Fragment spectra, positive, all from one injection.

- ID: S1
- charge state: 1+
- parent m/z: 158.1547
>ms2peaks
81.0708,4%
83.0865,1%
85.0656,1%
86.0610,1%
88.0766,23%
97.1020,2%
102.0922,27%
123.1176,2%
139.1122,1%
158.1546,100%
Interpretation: Ion C9H20NO+, likely [M+H]+ of C9H19NO; structure open. (p = 0.97). Retention 5.4 min.
Assigned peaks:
81.0708: C6H9+
83.0865: C6H11+
88.0766: C4H10NO+
97.1020: C7H13+
102.0922: C5H12NO+
123.1176: C9H15+
158.1546: C9H20NO+ (precursor)
Chance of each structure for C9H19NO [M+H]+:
Nonanamide, CCCCCCCCC(N)=O: 0.30
none of these: 0.70

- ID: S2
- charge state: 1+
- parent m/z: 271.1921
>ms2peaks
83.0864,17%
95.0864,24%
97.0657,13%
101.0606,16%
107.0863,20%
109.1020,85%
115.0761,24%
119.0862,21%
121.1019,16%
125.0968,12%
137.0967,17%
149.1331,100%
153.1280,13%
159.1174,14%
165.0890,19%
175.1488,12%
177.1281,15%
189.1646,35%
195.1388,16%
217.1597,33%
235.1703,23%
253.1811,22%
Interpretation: Composition C15H27O4+; not identified further. (p = 1.00). Retention 5.5 min.
Assigned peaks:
83.0864: C6H11+
95.0864: C7H11+
97.0657: C6H9O+
101.0606: C5H9O2+
107.0863: C8H11+
109.1020: C8H13+
115.0761: C6H11O2+
119.0862: C9H11+
121.1019: C9H13+
125.0968: C8H13O+
137.0967: C9H13O+
149.1331: C11H17+
153.1280: C10H17O+
159.1174: C12H15+
175.1488: C13H19+
177.1281: C12H17O+
189.1646: C14H21+
195.1388: C12H19O2+
217.1597: C15H21O+
235.1703: C15H23O2+
253.1811: C15H25O3+

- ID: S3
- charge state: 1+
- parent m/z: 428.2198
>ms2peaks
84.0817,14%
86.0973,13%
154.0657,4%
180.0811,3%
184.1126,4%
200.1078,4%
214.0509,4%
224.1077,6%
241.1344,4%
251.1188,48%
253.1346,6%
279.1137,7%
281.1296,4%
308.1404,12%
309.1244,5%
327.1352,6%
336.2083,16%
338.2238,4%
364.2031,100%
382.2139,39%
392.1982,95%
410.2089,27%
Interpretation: Ion C23H30N3O5+, likely [M+H]+ of C23H29N3O5; structure open. (p = 0.83). Retention 5.5 min.
Assigned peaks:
84.0817: C5H10N+
86.0973: C5H12N+
154.0657: C11H8N+
184.1126: C13H14N+
200.1078: C13H14NO+
224.1077: C15H14NO+
251.1188: C16H15N2O+
253.1346: C16H17N2O+
279.1137: C17H15N2O2+
308.1404: C18H18N3O2+
309.1244: C18H17N2O3+
327.1352: C18H19N2O4+
336.2083: C21H26N3O+
338.2238: C21H28N3O+
364.2031: C22H26N3O2+
382.2139: C22H28N3O3+
392.1982: C23H26N3O3+
410.2089: C23H28N3O4+

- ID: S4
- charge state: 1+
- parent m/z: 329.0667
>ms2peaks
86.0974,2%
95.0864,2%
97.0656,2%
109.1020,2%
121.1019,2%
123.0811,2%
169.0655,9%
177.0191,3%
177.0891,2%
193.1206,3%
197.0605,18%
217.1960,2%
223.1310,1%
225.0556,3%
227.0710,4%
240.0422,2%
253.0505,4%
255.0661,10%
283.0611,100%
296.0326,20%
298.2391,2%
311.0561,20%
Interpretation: Ion C17H13O7+, likely [M+H]+ of C17H12O7; structure open. (p = 0.96). Retention 5.5 min.
Assigned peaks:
169.0655: C12H9O+
197.0605: C13H9O2+
253.0505: C15H9O4+
255.0661: C15H11O4+
283.0611: C16H11O5+
311.0561: C17H11O6+

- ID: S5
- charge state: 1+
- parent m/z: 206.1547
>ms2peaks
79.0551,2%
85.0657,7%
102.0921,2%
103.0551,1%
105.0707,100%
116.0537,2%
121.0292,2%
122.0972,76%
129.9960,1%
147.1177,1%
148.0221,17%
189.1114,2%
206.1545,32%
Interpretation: Ion C13H20NO+, likely [M+H]+ of C13H19NO; structure open. (p = 0.99). Retention 5.5 min.
Assigned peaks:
85.0657: C5H9O+
105.0707: C8H9+
122.0972: C8H12N+
206.1545: C13H20NO+ (precursor)
Chance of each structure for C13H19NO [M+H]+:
N-(2-phenylethyl)pentanamide, CCCCC(=O)NCCc1ccccc1: 0.19
3-methyl-n-(2-phenylethyl)butanamide, CC(C)CC(=O)NCCc1ccccc1: 0.19
2-Methylbutyric acid 2-phenylethylamide, CCC(C)C(=O)NCCc1ccccc1: 0.03
none of these: 0.59

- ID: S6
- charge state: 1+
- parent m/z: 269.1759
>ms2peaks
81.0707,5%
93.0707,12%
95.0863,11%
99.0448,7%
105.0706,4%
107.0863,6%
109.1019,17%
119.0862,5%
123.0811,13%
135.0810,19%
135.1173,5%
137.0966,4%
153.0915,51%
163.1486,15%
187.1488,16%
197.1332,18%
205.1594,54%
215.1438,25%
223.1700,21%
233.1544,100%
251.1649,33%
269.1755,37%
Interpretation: Composition C15H25O4+; not identified further. (p = 0.99). Retention 5.5 min.
Assigned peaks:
81.0707: C6H9+
93.0707: C7H9+
95.0863: C7H11+
99.0448: C5H7O2+
105.0706: C8H9+
107.0863: C8H11+
109.1019: C8H13+
119.0862: C9H11+
123.0811: C8H11O+
135.0810: C9H11O+
135.1173: C10H15+
137.0966: C9H13O+
153.0915: C9H13O2+
163.1486: C12H19+
187.1488: C14H19+
197.1332: C15H17+
205.1594: C14H21O+
215.1438: C15H19O+
223.1700: C14H23O2+
233.1544: C15H21O2+
251.1649: C15H23O3+
269.1755: C15H25O4+ (precursor)

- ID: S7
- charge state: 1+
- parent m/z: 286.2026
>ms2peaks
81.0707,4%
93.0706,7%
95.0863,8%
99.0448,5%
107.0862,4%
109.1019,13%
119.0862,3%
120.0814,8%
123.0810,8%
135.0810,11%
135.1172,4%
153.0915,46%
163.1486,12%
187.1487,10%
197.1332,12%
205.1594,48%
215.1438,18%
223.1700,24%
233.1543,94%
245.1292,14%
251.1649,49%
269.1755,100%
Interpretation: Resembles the [M+NH4]+ spectrum of Isolactarorufin (CC1(C)CC2C(C1)C(C)(O)C13CC1(COC3=O)C2O, m/z 284.1856); the precursor differs by +H2. (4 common, 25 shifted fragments) That gives C15H24O4 ([M+NH4]+). The link is tentative. Retention 5.5 min.
Assigned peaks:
81.0707: C6H9+
93.0706: C7H9+
95.0863: C7H11+
107.0862: C8H11+
109.1019: C8H13+
119.0862: C9H11+
123.0810: C8H11O+
135.0810: C9H11O+
135.1172: C10H15+
163.1486: C12H19+
187.1487: C14H19+
205.1594: C14H21O+
215.1438: C15H19O+
223.1700: C14H23O2+
233.1543: C15H21O2+
251.1649: C15H23O3+
269.1755: C15H25O4+

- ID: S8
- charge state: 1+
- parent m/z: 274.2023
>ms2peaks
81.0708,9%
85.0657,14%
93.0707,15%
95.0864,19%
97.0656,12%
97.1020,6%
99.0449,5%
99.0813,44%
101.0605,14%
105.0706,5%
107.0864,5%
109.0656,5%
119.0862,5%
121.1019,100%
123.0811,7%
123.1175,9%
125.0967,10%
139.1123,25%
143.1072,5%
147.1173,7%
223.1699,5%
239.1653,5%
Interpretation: Composition C14H28NO4+; not identified further. (p = 0.98). Retention 5.5 min.
Assigned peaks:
81.0708: C6H9+
85.0657: C5H9O+
93.0707: C7H9+
95.0864: C7H11+
97.0656: C6H9O+
97.1020: C7H13+
99.0449: C5H7O2+
99.0813: C6H11O+
101.0605: C5H9O2+
105.0706: C8H9+
107.0864: C8H11+
109.0656: C7H9O+
119.0862: C9H11+
121.1019: C9H13+
123.0811: C8H11O+
123.1175: C9H15+
125.0967: C8H13O+
139.1123: C9H15O+
143.1072: C8H15O2+
147.1173: C11H15+
239.1653: C14H23O3+

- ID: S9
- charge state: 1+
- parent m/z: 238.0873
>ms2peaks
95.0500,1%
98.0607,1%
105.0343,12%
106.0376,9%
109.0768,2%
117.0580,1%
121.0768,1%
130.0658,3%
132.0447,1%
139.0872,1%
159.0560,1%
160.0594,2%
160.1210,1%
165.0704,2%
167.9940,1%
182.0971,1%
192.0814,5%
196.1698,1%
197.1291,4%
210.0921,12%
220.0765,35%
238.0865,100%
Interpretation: Composition C15H12NO2+; not identified further. (p = 1.00). Retention 5.5 min.
Assigned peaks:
105.0343: C7H5O+
130.0658: C9H8N+
165.0704: C13H9+
192.0814: C14H10N+
210.0921: C14H12NO+
220.0765: C15H10NO+
238.0865: C15H12NO2+ (precursor)

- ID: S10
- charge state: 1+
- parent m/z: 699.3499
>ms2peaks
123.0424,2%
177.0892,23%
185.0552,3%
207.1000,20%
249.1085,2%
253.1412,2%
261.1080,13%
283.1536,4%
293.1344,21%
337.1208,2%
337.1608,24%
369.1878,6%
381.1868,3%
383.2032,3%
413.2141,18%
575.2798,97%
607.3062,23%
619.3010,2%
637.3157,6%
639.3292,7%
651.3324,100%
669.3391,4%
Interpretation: Unassigned. Retention 5.6 min.

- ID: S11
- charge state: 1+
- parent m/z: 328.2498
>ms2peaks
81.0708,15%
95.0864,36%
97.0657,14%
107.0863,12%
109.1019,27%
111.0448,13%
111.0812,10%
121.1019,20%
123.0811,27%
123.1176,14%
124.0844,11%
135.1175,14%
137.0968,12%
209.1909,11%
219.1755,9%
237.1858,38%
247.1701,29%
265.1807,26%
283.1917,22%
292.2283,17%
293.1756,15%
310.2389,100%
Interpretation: Composition C18H34NO4+; not identified further. (p = 0.99). Retention 5.6 min.
Assigned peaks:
81.0708: C6H9+
95.0864: C7H11+
97.0657: C6H9O+
107.0863: C8H11+
109.1019: C8H13+
111.0448: C6H7O2+
111.0812: C7H11O+
121.1019: C9H13+
123.0811: C8H11O+
123.1176: C9H15+
135.1175: C10H15+
137.0968: C9H13O+
209.1909: C14H25O+
219.1755: C15H23O+
237.1858: C15H25O2+
247.1701: C16H23O2+
265.1807: C16H25O3+
283.1917: C16H27O4+
292.2283: C18H30NO2+
310.2389: C18H32NO3+

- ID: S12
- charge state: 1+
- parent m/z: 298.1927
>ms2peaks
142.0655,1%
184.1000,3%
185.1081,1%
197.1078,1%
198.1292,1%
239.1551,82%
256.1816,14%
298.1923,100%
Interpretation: Ion C18H24N3O+, likely [M+H]+ of C18H23N3O; structure open. (p = 0.86). Retention 5.6 min.
Assigned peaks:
239.1551: C16H19N2+
256.1816: C16H22N3+
298.1923: C18H24N3O+ (precursor)

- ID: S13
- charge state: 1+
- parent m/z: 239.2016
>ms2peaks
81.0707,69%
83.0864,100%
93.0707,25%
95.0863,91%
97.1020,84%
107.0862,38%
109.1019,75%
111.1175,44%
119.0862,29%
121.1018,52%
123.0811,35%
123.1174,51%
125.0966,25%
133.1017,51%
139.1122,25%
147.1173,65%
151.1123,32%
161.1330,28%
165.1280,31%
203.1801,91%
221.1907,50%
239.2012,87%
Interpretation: Composition C15H27O2+; not identified further. (p = 1.00). Retention 5.6 min.
Assigned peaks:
81.0707: C6H9+
83.0864: C6H11+
93.0707: C7H9+
95.0863: C7H11+
97.1020: C7H13+
107.0862: C8H11+
109.1019: C8H13+
111.1175: C8H15+
119.0862: C9H11+
121.1018: C9H13+
123.0811: C8H11O+
123.1174: C9H15+
125.0966: C8H13O+
139.1122: C9H15O+
151.1123: C10H15O+
161.1330: C12H17+
165.1280: C11H17O+
203.1801: C15H23+
221.1907: C15H25O+
239.2012: C15H27O2+ (precursor)

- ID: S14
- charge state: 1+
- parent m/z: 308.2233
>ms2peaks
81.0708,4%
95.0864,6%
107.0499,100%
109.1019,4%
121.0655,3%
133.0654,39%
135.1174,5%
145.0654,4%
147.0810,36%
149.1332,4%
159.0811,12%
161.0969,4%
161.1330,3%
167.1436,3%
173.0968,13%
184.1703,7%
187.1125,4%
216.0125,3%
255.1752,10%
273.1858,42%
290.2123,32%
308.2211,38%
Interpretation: Composition C18H30NO3+; not identified further. (p = 0.97). Retention 5.6 min.
Assigned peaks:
95.0864: C7H11+
107.0499: C7H7O+
109.1019: C8H13+
133.0654: C9H9O+
135.1174: C10H15+
147.0810: C10H11O+
149.1332: C11H17+
159.0811: C11H11O+
161.0969: C11H13O+
184.1703: C11H22NO+
255.1752: C18H23O+
273.1858: C18H25O2+
290.2123: C18H28NO2+
308.2211: C18H30NO3+ (precursor)

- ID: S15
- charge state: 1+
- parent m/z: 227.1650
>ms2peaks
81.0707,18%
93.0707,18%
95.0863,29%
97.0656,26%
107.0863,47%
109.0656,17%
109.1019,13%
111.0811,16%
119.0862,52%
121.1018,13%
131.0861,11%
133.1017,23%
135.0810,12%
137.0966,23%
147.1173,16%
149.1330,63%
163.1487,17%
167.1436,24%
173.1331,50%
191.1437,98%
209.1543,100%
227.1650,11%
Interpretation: Ion C13H23O3+, likely [M+H]+ of C13H22O3; structure open. (p = 0.80). Retention 5.6 min.
Assigned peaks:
81.0707: C6H9+
93.0707: C7H9+
95.0863: C7H11+
97.0656: C6H9O+
107.0863: C8H11+
109.0656: C7H9O+
109.1019: C8H13+
111.0811: C7H11O+
119.0862: C9H11+
121.1018: C9H13+
131.0861: C10H11+
133.1017: C10H13+
137.0966: C9H13O+
147.1173: C11H15+
149.1330: C11H17+
163.1487: C12H19+
167.1436: C11H19O+
173.1331: C13H17+
191.1437: C13H19O+
209.1543: C13H21O2+
227.1650: C13H23O3+ (precursor)

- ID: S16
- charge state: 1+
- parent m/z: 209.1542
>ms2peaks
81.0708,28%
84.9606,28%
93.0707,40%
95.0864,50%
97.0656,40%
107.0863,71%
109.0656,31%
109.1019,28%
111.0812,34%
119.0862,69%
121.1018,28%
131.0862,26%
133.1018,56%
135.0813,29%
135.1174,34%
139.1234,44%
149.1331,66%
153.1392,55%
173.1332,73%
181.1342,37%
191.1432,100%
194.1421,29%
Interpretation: Composition C13H21O2+; not identified further. (p = 1.00) May be an in-source fragment of S15. Retention 5.6 min.
Assigned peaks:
81.0708: C6H9+
93.0707: C7H9+
95.0864: C7H11+
97.0656: C6H9O+
107.0863: C8H11+
109.0656: C7H9O+
109.1019: C8H13+
111.0812: C7H11O+
119.0862: C9H11+
121.1018: C9H13+
131.0862: C10H11+
133.1018: C10H13+
135.0813: C9H11O+
135.1174: C10H15+
149.1331: C11H17+
173.1332: C13H17+
191.1432: C13H19O+

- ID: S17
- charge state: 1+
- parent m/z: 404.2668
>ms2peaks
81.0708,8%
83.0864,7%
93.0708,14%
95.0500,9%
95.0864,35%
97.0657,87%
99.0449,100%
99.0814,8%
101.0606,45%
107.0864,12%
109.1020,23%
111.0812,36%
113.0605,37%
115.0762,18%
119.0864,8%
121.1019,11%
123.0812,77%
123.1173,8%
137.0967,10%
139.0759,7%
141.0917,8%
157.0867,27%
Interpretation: Ion C20H38NO7+, likely [M+NH4]+ of C20H34O7; structure open. (p = 0.93). Retention 5.7 min.
Assigned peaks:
81.0708: C6H9+
83.0864: C6H11+
93.0708: C7H9+
95.0500: C6H7O+
95.0864: C7H11+
97.0657: C6H9O+
99.0449: C5H7O2+
99.0814: C6H11O+
101.0606: C5H9O2+
107.0864: C8H11+
109.1020: C8H13+
111.0812: C7H11O+
113.0605: C6H9O2+
115.0762: C6H11O2+
119.0864: C9H11+
121.1019: C9H13+
123.0812: C8H11O+
123.1173: C9H15+
137.0967: C9H13O+
139.0759: C8H11O2+
141.0917: C8H13O2+
157.0867: C8H13O3+

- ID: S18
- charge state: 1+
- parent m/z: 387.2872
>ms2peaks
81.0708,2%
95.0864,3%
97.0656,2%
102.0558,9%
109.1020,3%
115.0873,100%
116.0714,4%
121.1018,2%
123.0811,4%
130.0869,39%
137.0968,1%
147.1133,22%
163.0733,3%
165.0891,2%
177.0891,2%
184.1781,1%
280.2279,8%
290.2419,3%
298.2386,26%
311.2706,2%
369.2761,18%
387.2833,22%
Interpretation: Tentative composition C20H39N2O5+. Class: Carboxylic acids and derivatives. (p = 0.81). Retention 5.7 min.
Assigned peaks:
102.0558: C4H8NO2+
115.0873: C5H11N2O+
130.0869: C6H12NO2+
147.1133: C6H15N2O2+
280.2279: C17H30NO2+
298.2386: C17H32NO3+
369.2761: C20H37N2O4+
387.2833: C20H39N2O5+ (precursor)

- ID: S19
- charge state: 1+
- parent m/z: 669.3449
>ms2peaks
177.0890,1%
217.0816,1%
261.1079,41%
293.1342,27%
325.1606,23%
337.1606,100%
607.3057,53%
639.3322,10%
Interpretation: Unassigned. Retention 5.7 min.

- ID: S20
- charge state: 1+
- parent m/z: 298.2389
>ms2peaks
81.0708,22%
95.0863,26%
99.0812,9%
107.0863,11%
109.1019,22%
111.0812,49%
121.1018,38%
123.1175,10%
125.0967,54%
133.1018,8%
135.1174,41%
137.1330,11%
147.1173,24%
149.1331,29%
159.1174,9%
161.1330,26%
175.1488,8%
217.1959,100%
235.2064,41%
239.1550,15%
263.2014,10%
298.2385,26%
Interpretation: Composition C17H32NO3+; not identified further. Possibly formed in the source. (p = 1.00) May be an in-source fragment of S18. Retention 5.7 min.
Assigned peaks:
81.0708: C6H9+
95.0863: C7H11+
99.0812: C6H11O+
107.0863: C8H11+
109.1019: C8H13+
111.0812: C7H11O+
121.1018: C9H13+
123.1175: C9H15+
125.0967: C8H13O+
133.1018: C10H13+
135.1174: C10H15+
137.1330: C10H17+
147.1173: C11H15+
149.1331: C11H17+
159.1174: C12H15+
161.1330: C12H17+
217.1959: C16H25+
235.2064: C16H27O+
263.2014: C17H27O2+
298.2385: C17H32NO3+ (precursor)

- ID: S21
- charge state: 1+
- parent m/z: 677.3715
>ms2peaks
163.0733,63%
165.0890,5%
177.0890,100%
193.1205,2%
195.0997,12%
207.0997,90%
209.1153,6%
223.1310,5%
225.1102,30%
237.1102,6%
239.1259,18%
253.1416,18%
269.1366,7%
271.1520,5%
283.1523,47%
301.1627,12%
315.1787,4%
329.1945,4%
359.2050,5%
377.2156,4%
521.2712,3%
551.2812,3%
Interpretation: Unassigned. Retention 5.7 min.

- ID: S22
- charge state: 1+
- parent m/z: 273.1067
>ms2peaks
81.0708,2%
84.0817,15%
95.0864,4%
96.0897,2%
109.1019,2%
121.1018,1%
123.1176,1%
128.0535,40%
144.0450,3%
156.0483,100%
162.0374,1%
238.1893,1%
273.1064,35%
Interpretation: Composition C15H17N2OS+; not identified further. (p = 0.97). Retention 5.7 min.
Assigned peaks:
84.0817: C5H10N+
95.0864: C7H11+
128.0535: C6H10NS+
156.0483: C7H10NOS+
273.1064: C15H17N2OS+ (precursor)

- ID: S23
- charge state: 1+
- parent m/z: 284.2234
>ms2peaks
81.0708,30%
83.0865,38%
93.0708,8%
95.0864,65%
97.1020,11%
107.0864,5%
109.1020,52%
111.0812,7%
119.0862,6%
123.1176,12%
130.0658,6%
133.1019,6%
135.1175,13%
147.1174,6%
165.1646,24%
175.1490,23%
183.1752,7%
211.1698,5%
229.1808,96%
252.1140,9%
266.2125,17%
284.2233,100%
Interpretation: Composition C16H30NO3+; not identified further. (p = 0.98). Retention 5.7 min.
Assigned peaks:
81.0708: C6H9+
83.0865: C6H11+
93.0708: C7H9+
95.0864: C7H11+
97.1020: C7H13+
107.0864: C8H11+
109.1020: C8H13+
111.0812: C7H11O+
119.0862: C9H11+
123.1176: C9H15+
130.0658: C9H8N+
133.1019: C10H13+
135.1175: C10H15+
147.1174: C11H15+
165.1646: C12H21+
175.1490: C13H19+
183.1752: C12H23O+
211.1698: C13H23O2+
229.1808: C13H25O3+
266.2125: C16H28NO2+
284.2233: C16H30NO3+ (precursor)

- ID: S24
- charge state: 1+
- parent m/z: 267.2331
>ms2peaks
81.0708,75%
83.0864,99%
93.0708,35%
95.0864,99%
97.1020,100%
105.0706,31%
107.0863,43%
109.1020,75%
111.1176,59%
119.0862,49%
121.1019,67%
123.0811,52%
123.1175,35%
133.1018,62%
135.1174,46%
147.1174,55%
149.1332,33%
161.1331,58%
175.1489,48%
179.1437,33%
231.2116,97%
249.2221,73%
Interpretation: Composition C17H31O2+; not identified further. (p = 1.00). Retention 5.7 min.
Assigned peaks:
81.0708: C6H9+
83.0864: C6H11+
93.0708: C7H9+
95.0864: C7H11+
97.1020: C7H13+
105.0706: C8H9+
107.0863: C8H11+
109.1020: C8H13+
111.1176: C8H15+
119.0862: C9H11+
121.1019: C9H13+
123.0811: C8H11O+
123.1175: C9H15+
133.1018: C10H13+
135.1174: C10H15+
149.1332: C11H17+
179.1437: C12H19O+
231.2116: C17H27+
249.2221: C17H29O+

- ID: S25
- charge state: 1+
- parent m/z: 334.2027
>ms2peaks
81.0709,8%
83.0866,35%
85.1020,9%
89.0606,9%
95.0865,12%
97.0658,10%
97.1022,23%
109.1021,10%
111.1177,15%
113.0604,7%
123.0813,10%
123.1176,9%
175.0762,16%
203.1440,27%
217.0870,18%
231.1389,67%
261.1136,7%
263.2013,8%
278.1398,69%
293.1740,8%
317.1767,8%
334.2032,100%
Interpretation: Composition C19H28NO4+; not identified further. (p = 0.97). Retention 5.7 min.
Assigned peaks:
81.0709: C6H9+
83.0866: C6H11+
85.1020: C6H13+
95.0865: C7H11+
97.0658: C6H9O+
97.1022: C7H13+
109.1021: C8H13+
111.1177: C8H15+
113.0604: C6H9O2+
123.0813: C8H11O+
123.1176: C9H15+
175.0762: C11H11O2+
203.1440: C14H19O+
217.0870: C13H13O3+
231.1389: C15H19O2+
261.1136: C15H17O4+
263.2013: C17H27O2+
278.1398: C15H20NO4+
317.1767: C19H25O4+
334.2032: C19H28NO4+ (precursor)

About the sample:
Listed for the study as a whole: Epicoccum, Bacillus
MS platform: Q Exactive
Preparation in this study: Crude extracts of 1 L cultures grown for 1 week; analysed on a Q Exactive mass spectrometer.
Sample: material: crude extract of culture; time: 1 week
Study: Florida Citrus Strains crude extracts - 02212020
Keywords: citrus
